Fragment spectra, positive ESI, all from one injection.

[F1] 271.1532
81.0700 (10) "C6H9+"
95.0491 (15) "C6H7O+"
95.0853 (7) "C7H11+"
99.0439 (43) "C5H7O2+"
99.0803 (11) "C6H11O+"
105.0697 (9) "C8H9+"
107.0854 (13) "C8H11+"
109.0647 (22) "C7H9O+"
111.0802 (11) "C7H11O+"
119.0855 (9) "C9H11+"
121.0648 (8) "C8H9O+"
123.0803 (16) "C8H11O+"
125.0597 (9) "C7H9O2+"
125.0959 (100) "C8H13O+"
133.1011 (10) "C10H13+"
135.0800 (28) "C9H11O+"
141.0908 (8) "C8H13O2+"
147.1167 (7) "C11H15+"
149.0959 (13) "C10H13O+"
153.0906 (14) "C9H13O2+"
157.1002 (8) "C12H13+"
159.0801 (24) "C11H11O+"
165.0692 (18)
165.1272 (11) "C11H17O+"
167.1070 (8) "C10H15O2+"
175.1111 (15) "C12H15O+ (C2H8O4 lost)"
181.0494 (9)
183.0806 (12) "C13H11O+ (CH12O4 lost)"
193.1219 (33) "C12H17O2+ (C2H6O3 lost)"
195.1005 (16) "C11H15O3+ (C3H8O2 lost)"
199.1117 (9) "C14H15O+ (H8O4 lost)"
211.0744 (14)
217.1219 (11) "C14H17O2+ (3 H2O lost)"
229.0496 (8)
235.1322 (27) "C14H19O3+ (2 H2O lost)"
253.1428 (15) "C14H21O4+ (H2O lost)"
Composition C14H23O5+; not identified further. (p = 0.97). Observed at 2.7 min.

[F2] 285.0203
92.0493 (23) "C6H6N+ (piece *c1ccc(N)cc1)"
108.0442 (49) "C6H6NO+"
110.0599 (4) "C6H8NO+"
130.0164 (4) "C4H5ClN3+ (piece *Nc1ccc(Cl)nn1)"
156.0110 (100) "C6H6NO2S+ (piece *S(=O)(=O)c1ccc(N)cc1)"
285.0202 (14) "precursor"
Level 2: Sulfachloropyridazine | C10H9ClN4O2S | [M+H]+ | Nc1ccc(S(=O)(=O)Nc2ccc(Cl)nn2)cc1 Stereochemistry is not determined. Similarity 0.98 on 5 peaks. Observed at 2.7 min.

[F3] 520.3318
87.0440 (9) "C4H7O2+"
89.0596 (100) "C4H9O2+ (piece *CCOCCO)"
131.0700 (2) "C6H11O3+"
133.0857 (62) "C6H13O3+ (piece *CCOCCOCCO)"
177.1118 (17) "C8H17O4+ (piece *CCOCCOCCOCCO)"
221.1380 (3) "C10H21O5+ (piece *CCOCCOCCOCCOCCO)"
503.3053 (16) "C22H47O12+ (NH3 lost)"
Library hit: undecaethylene glycol; C22H46O12; [M+NH4]+; OCCOCCOCCOCCOCCOCCOCCOCCOCCOCCOCCO. Observed at 2.8 min.

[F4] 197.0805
79.0543 (6) "C6H7+"
81.0698 (13) "C6H9+"
91.0540 (17) "C7H7+"
93.0697 (8) "C7H9+"
95.0491 (11) "C6H7O+"
95.0854 (5) "C7H11+"
97.0646 (5) "C6H9O+"
99.0438 (5) "C5H7O2+ (C5H6O2 lost)"
105.0699 (8) "C8H9+ (C2H4O4 lost)"
107.0491 (5) "C7H7O+ (C3H6O3 lost)"
107.0854 (10) "C8H11+ (C2H2O4 lost)"
109.0646 (51) "C7H9O+ (C3H4O3 lost)"
109.1010 (6) "C8H13+ (C2O4 lost)"
111.0800 (9) "C7H11O+ (C3H2O3 lost)"
119.0490 (5) "C8H7O+ (C2H6O3 lost)"
119.0852 (11) "C9H11+ (CH2O4 lost)"
121.1011 (5)
123.0437 (5) "C7H7O2+ (C3H6O2 lost)"
123.0802 (14) "C8H11O+ (C2H2O3 lost)"
123.1167 (8)
125.0597 (5) "C7H9O2+ (C3H4O2 lost)"
133.0279 (14) "C8H5O2+ (C2H8O2 lost)"
133.0643 (5) "C9H9O+ (CH2O2 + H2O lost)"
133.1009 (16)
135.1166 (12)
137.0595 (100) "C8H9O2+ (C2H4O2 lost)"
137.0956 (16)
151.0388 (27) "C8H7O3+ (C2H6O lost)"
151.0751 (90) "C9H11O2+ (CH2O2 lost)"
151.1111 (16)
153.0905 (7) "C9H13O2+ (CO2 lost)"
161.0959 (13)
165.0544 (45) "C9H9O3+ (CH4O lost)"
179.0701 (24) "C10H11O3+ (H2O lost)"
179.1063 (35)
197.0805 (26) "precursor"
Composition C10H13O4+; not identified further. (p = 1.00). Observed at 2.8 min.

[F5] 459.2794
87.0441 (9) "C4H7O2+"
89.0597 (100) "C4H9O2+ (piece *CCOCCO)"
125.0641 (5)
127.1111 (5) "C8H15O+"
133.0858 (49) "C6H13O3+ (piece *CCOCCOCCO)"
177.1116 (12) "C8H17O4+ (piece *CCOCCOCCOCCO)"
191.0364 (5)
244.7350 (5)
334.3693 (6)
[M+H]+ of C20H42O11: decaethylene glycol, OCCOCCOCCOCCOCCOCCOCCOCCOCCOCCO. (p = 0.90). Observed at 2.7 min.
Chance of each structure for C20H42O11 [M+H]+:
- decaethylene glycol, OCCOCCOCCOCCOCCOCCOCCOCCOCCOCCO, p=90%
- something else, p=10%

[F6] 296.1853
82.0651 (2) "C5H8N+"
84.0443 (1)
96.0806 (14) "C6H10N+"
97.0884 (3)
98.0594 (1)
99.0802 (3) "C6H11O+"
108.0807 (1)
110.0596 (1)
124.0755 (30) "C7H10NO+"
125.0833 (19)
126.0911 (38) "C7H12NO+"
127.1114 (1)
134.0961 (2) "C9H12N+"
135.0800 (1)
152.1069 (3) "C9H14NO+"
162.0910 (4) "C10H12NO+"
165.1270 (1)
180.1017 (9) "C10H14NO2+"
198.1121 (10) "C10H16NO3+ (C6H10O lost)"
212.0782 (1)
222.1482 (1)
222.1847 (1)
232.1689 (1)
234.1855 (1)
236.0785 (1)
238.0936 (1)
250.1797 (12) "C15H24NO2+ (CH2O2 lost)"
252.1952 (1)
254.0891 (1)
260.1644 (2) "C16H22NO2+ (2 H2O lost)"
268.1904 (5) "C15H26NO3+ (CO lost)"
278.1250 (1)
278.1745 (17) "C16H24NO3+ (H2O lost)"
296.1849 (100) "precursor"
Composition C16H26NO4+; not identified further. (p = 0.99). Observed at 2.8 min.

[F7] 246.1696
87.0440 (100) "C4H7O2+"
95.0854 (22) "C7H11+"
107.0855 (5) "C8H11+"
120.0808 (9)
121.0839 (6)
123.0804 (11) "C8H11O+"
125.0595 (34) "C7H9O2+"
165.1271 (14) "C11H17O+ (CH7NO3 lost)"
175.1114 (7) "C12H15O+ (H9NO3 lost)"
183.1375 (6) "C11H19O2+ (CH5NO2 lost)"
187.1325 (30) "C10H19O3+ (C2H5NO lost)"
193.1221 (52) "C12H17O2+ (2 H2O + NH3 lost)"
211.1325 (88) "C12H19O3+ (H2O + NH3 lost)"
223.1413 (4)
228.1607 (5)
Composition C12H24NO4+; not identified further. (p = 1.00). Observed at 2.8 min.

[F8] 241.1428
81.0698 (8) "C6H9+"
83.0491 (11) "C5H7O+"
85.0285 (10) "C4H5O2+"
91.0542 (25) "C7H7+"
93.0697 (12) "C7H9+"
95.0488 (20) "C6H7O+"
95.0852 (21) "C7H11+"
97.0646 (9) "C6H9O+"
99.0439 (100) "C5H7O2+"
101.0594 (9) "C5H9O2+"
107.0855 (36) "C8H11+"
109.0647 (28) "C7H9O+"
111.0803 (9) "C7H11O+"
119.0853 (13) "C9H11+"
121.0648 (8) "C8H9O+"
121.1010 (12) "C9H13+"
123.0802 (18) "C8H11O+"
125.0598 (8) "C7H9O2+"
125.0960 (45) "C8H13O+"
127.1114 (10) "C8H15O+"
135.1163 (8) "C10H15+"
137.0595 (11) "C8H9O2+"
137.0956 (16) "C9H13O+"
139.0749 (8) "C8H11O2+"
153.0908 (9) "C9H13O2+ (C4H8O2 lost)"
159.1164 (8) "C12H15+ (CH6O4 lost)"
163.1117 (12) "C11H15O+ (C2H6O3 lost)"
165.0910 (19) "C10H13O2+ (C3H8O2 lost)"
167.1065 (25) "C10H15O2+ (C3H6O2 lost)"
177.1270 (14) "C12H17O+ (CH2O2 + H2O lost)"
181.1216 (12) "C11H17O2+ (C2H4O2 lost)"
195.0800 (15)
205.1217 (22) "C13H17O2+ (2 H2O lost)"
223.0749 (9)
223.1321 (21) "C13H19O3+ (H2O lost)"
241.1401 (42)
Likely formula C13H20O4 ([M+H]+, ion C13H21O4+). (p = 0.82). Observed at 2.7 min.

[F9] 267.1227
99.0438 (5) "C5H7O2+"
107.0853 (3)
109.0647 (5) "C7H9O+"
119.0850 (3)
121.0646 (3)
123.0801 (3)
129.0696 (6) "C10H9+"
131.0853 (11) "C10H11+"
133.1006 (3)
135.0802 (4) "C9H11O+"
139.0750 (5) "C8H11O2+"
141.0694 (3)
143.0855 (4)
145.0647 (3)
145.1009 (3)
149.0960 (3)
157.0645 (5) "C11H9O+"
159.0802 (22) "C11H11O+"
161.0957 (8) "C11H13O+"
171.0799 (5) "C12H11O+ (C2H8O4 lost)"
171.1162 (3)
173.0597 (3)
173.0961 (3)
187.0750 (20) "C12H11O2+ (C2H8O3 lost)"
189.0904 (9) "C12H13O2+ (C2H6O3 lost)"
189.1265 (5) "C13H17O+ (CH2O4 lost)"
191.1066 (4)
204.0778 (11) "C12H12O3+•"
216.0782 (3)
219.1008 (5) "C13H15O3+ (CH4O2 lost)"
221.1169 (3)
231.1014 (7) "C14H15O3+ (2 H2O lost)"
231.1375 (5)
249.1117 (100) "C14H17O4+ (H2O lost)"
249.1469 (10)
267.1207 (13) "precursor"
Likely formula C14H18O5 ([M+H]+, ion C14H19O5+). (p = 0.92). Observed at 2.7 min.

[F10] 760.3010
81.0335 (5)
145.0647 (13)
164.0359 (2)
167.0702 (21) "C9H11O3+"
173.0595 (48) "C11H9O2+"
187.0741 (3)
190.0623 (15) "C11H10O3+•"
203.0698 (5) "C12H11O3+"
205.0856 (100) "C12H13O3+"
217.0855 (36) "C13H13O3+"
219.1009 (3) "C13H15O3+"
233.7551 (2)
235.0957 (16) "C13H15O4+"
247.0960 (5) "C14H15O4+"
265.1068 (21) "C14H17O5+"
280.1981 (2)
291.1012 (2)
299.0907 (3)
315.0847 (3)
323.1296 (3)
330.1099 (7)
331.1180 (3) "C18H19O6+"
351.1206 (6)
377.8734 (2)
383.1474 (10) "C22H23O6+"
397.0282 (2)
401.1579 (7) "C22H25O7+"
504.9103 (2)
516.4509 (3)
Eleutheroside E, C34H46O18, [M+NH4]+, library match (level 2). SMILES COc1cc(C2OCC3C(c4cc(OC)c(OC5OC(CO)C(O)C(O)C5O)c(OC)c4)OCC23)cc(OC)c1OC1OC(CO)C(O)C(O)C1O Regioisomers cannot be ruled out by MS2. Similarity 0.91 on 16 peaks. Observed at 2.7 min.

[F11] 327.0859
123.0439 (15) "C7H7O2+"
147.0438 (23) "C9H7O2+"
163.0386 (6) "C9H7O3+"
175.0388 (100) "C10H7O3+"
177.0544 (17) "C10H9O3+"
189.0542 (19) "C11H9O3+"
205.0493 (20) "C11H9O4+"
217.0493 (11) "C12H9O4+"
309.0753 (10) "C18H13O5+ (H2O lost)"
327.0858 (41) "precursor"
Composition C18H15O6+; not identified further. (p = 1.00). Observed at 2.6 min.

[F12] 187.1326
79.0545 (2)
81.0699 (18) "C6H9+"
95.0854 (21) "C7H11+ (C3H8O3 lost)"
97.0647 (100) "C6H9O+ (C4H10O2 lost)"
99.0440 (3)
99.0803 (3)
123.0802 (22) "C8H11O+ (C2H8O2 lost)"
131.0851 (4)
141.0907 (88) "C8H13O2+ (C2H6O lost)"
144.0560 (2)
159.0801 (4)
Composition C10H19O3+; not identified further. (p = 1.00). Observed at 2.7 min.

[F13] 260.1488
81.0701 (8) "C6H9+"
93.0698 (6) "C7H9+"
95.0492 (5) "C6H7O+"
95.0854 (12) "C7H11+"
99.0440 (19) "C5H7O2+"
101.0593 (7) "C5H9O2+"
119.0854 (15) "C9H11+"
123.0802 (18) "C8H11O+"
126.1685 (5)
127.0749 (5) "C7H11O2+"
129.0544 (11) "C6H9O3+"
133.1008 (5) "C10H13+"
147.0801 (12) "C10H11O+"
151.1119 (6) "C10H15O+"
155.1064 (6) "C9H15O2+"
161.0965 (20) "C11H13O+ (CH9NO4 lost)"
165.0908 (24) "C10H13O2+ (C2H9NO3 lost)"
179.1062 (30) "C11H15O2+ (CH7NO3 lost)"
183.1012 (69) "C10H15O3+ (C2H7NO2 lost)"
189.0914 (15) "C12H13O2+ (H9NO3 lost)"
191.9993 (5)
207.1012 (100) "C12H15O3+ (2 H2O + NH3 lost)"
225.1124 (10) "C12H17O4+ (H2O + NH3 lost)"
243.1221 (49) "C12H19O5+ (NH3 lost)"
Likely formula C12H18O5 ([M+NH4]+, ion C12H22NO5+). (p = 0.99). Observed at 2.8 min.
Chance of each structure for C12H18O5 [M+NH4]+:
- O=C(O)CC1CCC2OC3CC2(CCC3O)O1, p=9%
- 8-hydroxy-2,7-dimethyldeca-2,4-dienedioic acid, CC(=CC=CCC(C)C(O)CC(=O)O)C(=O)O, p=4%
- something else, p=87%

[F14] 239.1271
81.0698 (5) "C6H9+"
85.0648 (12) "C5H9O+"
93.0699 (5) "C7H9+"
95.0491 (8) "C6H7O+"
95.0853 (5) "C7H11+"
97.0646 (6) "C6H9O+"
99.0438 (6) "C5H7O2+"
99.0803 (7) "C6H11O+"
107.0853 (5) "C8H11+"
109.0647 (7) "C7H9O+"
111.0803 (100) "C7H11O+"
119.0853 (4)
121.0645 (4)
121.1010 (4) "C9H13+"
123.0803 (11) "C8H11O+"
125.0960 (4) "C8H13O+"
133.1008 (4) "C10H13+"
135.0803 (7) "C9H11O+"
137.0961 (4)
141.0909 (4) "C8H13O2+ (C5H6O2 lost)"
145.1008 (4) "C11H13+ (C2H6O4 lost)"
151.1116 (5) "C10H15O+ (C3H4O3 lost)"
153.0911 (5) "C9H13O2+ (C4H6O2 lost)"
161.0957 (5) "C11H13O+ (C2H6O3 lost)"
163.1114 (7) "C11H15O+ (C2H4O3 lost)"
167.0702 (9) "C9H11O3+ (C4H8O lost)"
169.1218 (4) "C10H17O2+ (C3H2O2 lost)"
175.1116 (4)
179.1064 (5) "C11H15O2+ (C2H4O2 lost)"
181.1220 (37) "C11H17O2+ (C2H2O2 lost)"
193.1214 (4)
193.1584 (4)
203.1427 (5)
221.1187 (6)
221.1529 (22)
239.1261 (18) "precursor"
Best ion formula, uncertain: C13H19O4+. Possibly formed in the source. (p = 0.79). Observed at 2.6 min.

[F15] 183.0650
77.0386 (2)
95.0490 (76) "C6H7O+ (C3H4O3 lost)"
95.0854 (2)
99.0439 (6) "C5H7O2+ (C4H4O2 lost)"
105.0446 (3)
123.0438 (100) "C7H7O2+ (C2H4O2 lost)"
123.0799 (4)
125.0596 (2)
127.0388 (8) "C6H7O3+ (C3H4O lost)"
137.0957 (3)
140.0465 (28) "C7H8O3+•"
155.0337 (12) "C7H7O4+ (C2H4 lost)"
155.0700 (33) "C8H11O3+ (CO lost)"
165.0907 (3)
183.0651 (11) "precursor"
Likely formula C9H10O4 ([M+H]+, ion C9H11O4+). (p = 0.95). Observed at 2.7 min.
Chance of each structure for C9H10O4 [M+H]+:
- Syringaldehyde, COc1cc(C=O)cc(OC)c1O, p=28%
- 5-hydroxy-2,4-dimethoxybenzaldehyde, COc1cc(OC)c(C=O)cc1O, p=3%
- 4-hydroxy-2,5-dimethoxybenzaldehyde, COc1cc(C=O)c(OC)cc1O, p=3%
- something else, p=66%

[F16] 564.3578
87.0440 (11) "C4H7O2+"
89.0596 (100) "C4H9O2+ (piece *CCOCCO)"
131.0699 (3) "C6H11O3+"
133.0857 (59) "C6H13O3+ (piece *CCOCCOCCO)"
177.1118 (14) "C8H17O4+ (piece *CCOCCOCCOCCO)"
221.1381 (3) "C10H21O5+ (piece *CCOCCOCCOCCOCCO)"
547.3313 (10) "C24H51O13+ (NH3 lost)"
C24H50O13, seen as [M+NH4]+. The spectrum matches dodecaethylene glycol, OCCOCCOCCOCCOCCOCCOCCOCCOCCOCCOCCOCCO (MSI level 2). Observed at 2.8 min.

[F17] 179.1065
79.0543 (6) "C6H7+"
81.0699 (12) "C6H9+ (C5H6O2 lost)"
83.0492 (6) "C5H7O+ (C6H8O lost)"
91.0542 (17) "C7H7+ (C4H8O2 lost)"
93.0697 (20) "C7H9+ (C4H6O2 lost)"
95.0491 (10) "C6H7O+ (C5H8O lost)"
95.0854 (6) "C7H11+ (C4H4O2 lost)"
97.0283 (38) "C5H5O2+ (C6H10 lost)"
99.0438 (3)
105.0697 (35) "C8H9+ (C3H6O2 lost)"
107.0489 (7) "C7H7O+ (C4H8O lost)"
107.0854 (22) "C8H11+ (C3H4O2 lost)"
109.0646 (11) "C7H9O+ (C4H6O lost)"
109.1011 (6) "C8H13+ (C3H2O2 lost)"
119.0491 (6) "C8H7O+ (C3H8O lost)"
119.0854 (32) "C9H11+ (C2H4O2 lost)"
121.0645 (11) "C8H9O+ (C3H6O lost)"
121.1011 (5) "C9H13+ (C2H2O2 lost)"
123.0438 (8) "C7H7O2+ (C4H8 lost)"
123.0802 (9) "C8H11O+ (C3H4O lost)"
123.1165 (3)
131.0855 (3)
133.0648 (5) "C9H9O+ (C2H6O lost)"
133.1009 (100) "C10H13+ (CH2O2 lost)"
135.0802 (6) "C9H11O+ (C2H4O lost)"
135.1168 (5) "C10H15+ (CO2 lost)"
137.0595 (7) "C8H9O2+ (C3H6 lost)"
137.0959 (20) "C9H13O+ (C2H2O lost)"
143.0853 (8) "C11H11+ (2 H2O lost)"
147.0437 (8)
151.0751 (8) "C9H11O2+ (C2H4 lost)"
151.1115 (19) "C10H15O+ (CO lost)"
161.0595 (3)
161.0959 (64) "C11H13O+ (H2O lost)"
161.1321 (3)
179.1063 (62) "precursor"
Composition C11H15O2+; not identified further. (p = 1.00). Observed at 2.8 min.

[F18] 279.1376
79.0543 (3) "C6H7+"
81.0699 (5) "C6H9+"
91.0542 (3) "C7H7+"
95.0490 (3) "C6H7O+"
99.0440 (3) "C5H7O2+"
103.0538 (3) "C8H7+"
105.0696 (3) "C8H9+"
107.0490 (12) "C7H7O+"
109.0282 (3) "C6H5O2+"
109.0646 (2)
115.0537 (4) "C9H7+"
116.0617 (7) "C9H8+•"
117.0696 (9) "C9H9+"
120.0442 (3)
123.0438 (5) "C7H7O2+"
129.0695 (5) "C10H9+"
131.0489 (11) "C9H7O+"
131.0856 (3) "C10H11+"
132.0568 (8) "C9H8O+•"
133.0645 (4) "C9H9O+"
135.0801 (10) "C9H11O+"
143.0856 (4) "C11H11+"
145.0647 (5) "C10H9O+"
146.0236 (2)
157.1014 (3) "C12H13+"
170.1087 (3)
199.0749 (13) "C13H11O2+ (C6H8 lost)"
211.0750 (60) "C14H11O2+ (C5H8 lost)"
213.0906 (3) "C14H13O2+ (C5H6 lost)"
219.0816 (4)
223.0748 (7) "C15H11O2+ (C4H8 lost)"
225.0906 (45) "C15H13O2+ (C4H6 lost)"
237.0907 (58) "C16H13O2+ (C3H6 lost)"
251.1064 (4) "C17H15O2+ (C2H4 lost)"
261.1273 (4) "C19H17O+ (H2O lost)"
279.1383 (100) "precursor"
Composition C19H19O2+; not identified further. (p = 0.99). Observed at 2.7 min.

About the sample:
Source given for the study: Homo sapiens
Mass spectrometer: Q Exactive
Preparation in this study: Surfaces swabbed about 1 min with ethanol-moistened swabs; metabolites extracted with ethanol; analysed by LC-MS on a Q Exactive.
Extract: ethanol
Material: surface swab
Setting: house
Dataset: Homechem LCMS data
Tags: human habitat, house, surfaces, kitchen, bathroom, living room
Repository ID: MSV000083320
